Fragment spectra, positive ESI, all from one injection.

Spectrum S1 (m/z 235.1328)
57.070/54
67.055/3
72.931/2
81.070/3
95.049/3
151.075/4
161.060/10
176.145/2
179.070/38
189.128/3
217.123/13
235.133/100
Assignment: The ion is C14H19O3+. Confidence 1.00. RT = 144 s

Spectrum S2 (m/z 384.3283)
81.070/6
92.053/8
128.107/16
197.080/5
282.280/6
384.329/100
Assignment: C23H46NOS+ fits the precursor and fragments; [M+H]+ of C23H45NOS. Structure not assigned. RT = 166 s

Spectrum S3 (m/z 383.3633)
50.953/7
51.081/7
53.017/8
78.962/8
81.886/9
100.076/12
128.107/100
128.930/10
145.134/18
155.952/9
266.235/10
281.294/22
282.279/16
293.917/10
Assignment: Ion C23H47N2O2+, likely [M+H]+ of C23H46N2O2; structure open. Class: Fatty Acyls. Confidence 0.92. RT = 168 s

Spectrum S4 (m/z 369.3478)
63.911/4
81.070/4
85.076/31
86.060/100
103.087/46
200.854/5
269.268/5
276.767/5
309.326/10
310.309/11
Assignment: Ion C22H45N2O2+, likely [M+H]+ of C22H44N2O2; structure open. Confidence 0.98. RT = 169 s.
Structure candidates for C22H44N2O2 [M+H]+, most likely first: CCCCCCCCCCCCCCCCCC(=O)NCCNC(C)=O (in silico) (0.17); something else (0.83)

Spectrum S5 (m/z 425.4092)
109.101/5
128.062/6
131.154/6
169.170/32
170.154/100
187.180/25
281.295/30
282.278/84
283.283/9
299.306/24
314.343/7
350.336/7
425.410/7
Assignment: Ion C26H53N2O2+, likely [M+H]+ of C26H52N2O2; structure open. Confidence 0.98. RT = 179 s.
Structure candidates for C26H52N2O2 [M+H]+, most likely first: CCCCCCCCCCCCCCCC(=O)NCCNC(=O)CCCCCCC (in silico) (0.20); something else (0.80)

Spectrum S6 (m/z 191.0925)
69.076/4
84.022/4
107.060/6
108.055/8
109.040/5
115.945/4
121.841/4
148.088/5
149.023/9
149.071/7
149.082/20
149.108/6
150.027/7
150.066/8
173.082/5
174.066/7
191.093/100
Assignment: The ion is C9H11N4O+. Confidence 1.00. RT = 182 s

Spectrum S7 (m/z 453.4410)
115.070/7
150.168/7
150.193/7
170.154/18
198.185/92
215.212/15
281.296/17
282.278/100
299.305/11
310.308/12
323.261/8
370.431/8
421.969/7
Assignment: Ion C28H57N2O2+, likely [M+H]+ of C28H56N2O2; structure open. Confidence 0.96. RT = 192 s.
Structure candidates for C28H56N2O2 [M+H]+, most likely first: CCCCCCCCCCCCCCCC(=O)NCCNC(=O)CCCCCCCCC (in silico) (0.21); something else (0.79)

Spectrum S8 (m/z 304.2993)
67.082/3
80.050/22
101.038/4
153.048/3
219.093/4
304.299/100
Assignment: The ion is C21H38N+. Class: Pyridines and derivatives. Confidence 1.00. RT = 270 s

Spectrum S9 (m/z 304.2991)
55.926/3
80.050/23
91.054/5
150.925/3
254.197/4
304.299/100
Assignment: The ion is C21H38N+. Class: Pyridines and derivatives. Confidence 1.00. RT = 300 s

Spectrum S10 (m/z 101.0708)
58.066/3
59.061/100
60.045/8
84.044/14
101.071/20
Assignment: Ion C4H9N2O+, likely [M+H]+ of C4H8N2O; structure open. Class: Carboxylic acids and derivatives. Confidence 0.81. RT = 345 s.
Structure candidates for C4H8N2O [M+H]+, most likely first: N-(1-aminoethylidene)acetamide, CC(=O)N=C(C)N (0.10); N-(methyliminomethyl)acetamide, CN=CNC(C)=O (0.05); something else (0.85)

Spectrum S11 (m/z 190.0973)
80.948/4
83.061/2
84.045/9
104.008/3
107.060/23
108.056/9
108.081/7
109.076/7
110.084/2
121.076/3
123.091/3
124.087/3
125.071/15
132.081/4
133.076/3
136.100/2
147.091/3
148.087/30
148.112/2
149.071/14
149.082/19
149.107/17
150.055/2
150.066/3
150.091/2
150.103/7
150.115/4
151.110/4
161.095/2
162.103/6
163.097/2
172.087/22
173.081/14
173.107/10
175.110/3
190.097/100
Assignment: The ion is C10H12N3O+. Confidence 1.00. RT = 346 s

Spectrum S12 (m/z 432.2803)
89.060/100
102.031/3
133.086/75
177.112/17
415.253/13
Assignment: [M+NH4]+ of C18H38O10: Nonaethylene glycol, OCCOCCOCCOCCOCCOCCOCCOCCOCCO, or an isomer much like it. Class: Organooxygen compounds. Confidence 0.94. RT = 595 s.
Structure candidates for C18H38O10 [M+NH4]+, most likely first: Nonaethylene glycol, OCCOCCOCCOCCOCCOCCOCCOCCOCCO (0.44); something else (0.56)

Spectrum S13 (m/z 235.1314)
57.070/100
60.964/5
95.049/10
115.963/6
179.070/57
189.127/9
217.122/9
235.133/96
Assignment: The ion is C14H19O3+. Confidence 1.00. RT = 624 s

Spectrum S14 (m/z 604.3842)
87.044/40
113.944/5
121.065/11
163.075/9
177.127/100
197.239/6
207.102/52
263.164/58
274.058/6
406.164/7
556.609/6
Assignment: [M+NH4]+ of C34H50O8: Cc1cc(CCC(=O)OCCOCCOCCOC(=O)CCc2cc(C)c(O)c(C(C)(C)C)c2)cc(C(C)(C)C)c1O, or an isomer much like it. Class: Benzene and substituted derivatives. Confidence 0.93. RT = 636 s.
Structure candidates for C34H50O8 [M+NH4]+, most likely first: Cc1cc(CCC(=O)OCCOCCOCCOC(=O)CCc2cc(C)c(O)c(C(C)(C)C)c2)cc(C(C)(C)C)c1O (0.42); something else (0.58)

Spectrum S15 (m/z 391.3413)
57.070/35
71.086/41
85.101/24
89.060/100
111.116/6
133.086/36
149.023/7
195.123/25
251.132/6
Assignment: Ion C22H47O5+, likely [M+H]+ of C22H46O5; structure open. Class: Organooxygen compounds. Confidence 0.99. RT = 648 s.
Structure candidates for C22H46O5 [M+H]+, most likely first: 2-[2-[2-(2-tetradecoxyethoxy)ethoxy]ethoxy]ethanol, CCCCCCCCCCCCCCOCCOCCOCCOCCO (0.54); something else (0.46)

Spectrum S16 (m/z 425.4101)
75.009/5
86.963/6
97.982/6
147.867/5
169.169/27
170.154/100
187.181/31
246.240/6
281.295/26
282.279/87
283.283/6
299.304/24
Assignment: Ion C26H53N2O2+, likely [M+H]+ of C26H52N2O2; structure open. Confidence 0.99. RT = 659 s.
Structure candidates for C26H52N2O2 [M+H]+, most likely first: CCCCCCCCCCCCCCCC(=O)NCCNC(=O)CCCCCCC (in silico) (0.20); something else (0.80)

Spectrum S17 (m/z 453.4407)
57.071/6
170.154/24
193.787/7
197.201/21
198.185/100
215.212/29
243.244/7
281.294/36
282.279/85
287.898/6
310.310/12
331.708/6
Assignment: Ion C28H57N2O2+, likely [M+H]+ of C28H56N2O2; structure open. Confidence 0.97. RT = 673 s.
Structure candidates for C28H56N2O2 [M+H]+, most likely first: CCCCCCCCCCCCCCCC(=O)NCCNC(=O)CCCCCCCCC (in silico) (0.21); something else (0.79)

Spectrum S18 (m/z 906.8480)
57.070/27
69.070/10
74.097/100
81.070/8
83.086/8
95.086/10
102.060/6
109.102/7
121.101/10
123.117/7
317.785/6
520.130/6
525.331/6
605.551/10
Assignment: The ion is C57H112NO6+. Class: Glycerolipids. Confidence 1.00. RT = 677 s

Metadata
Instrument: Q Exactive
Run type: blank
Dataset: ABX 3D Mouse Plates 22-28
Tags: 3DMouse
Repository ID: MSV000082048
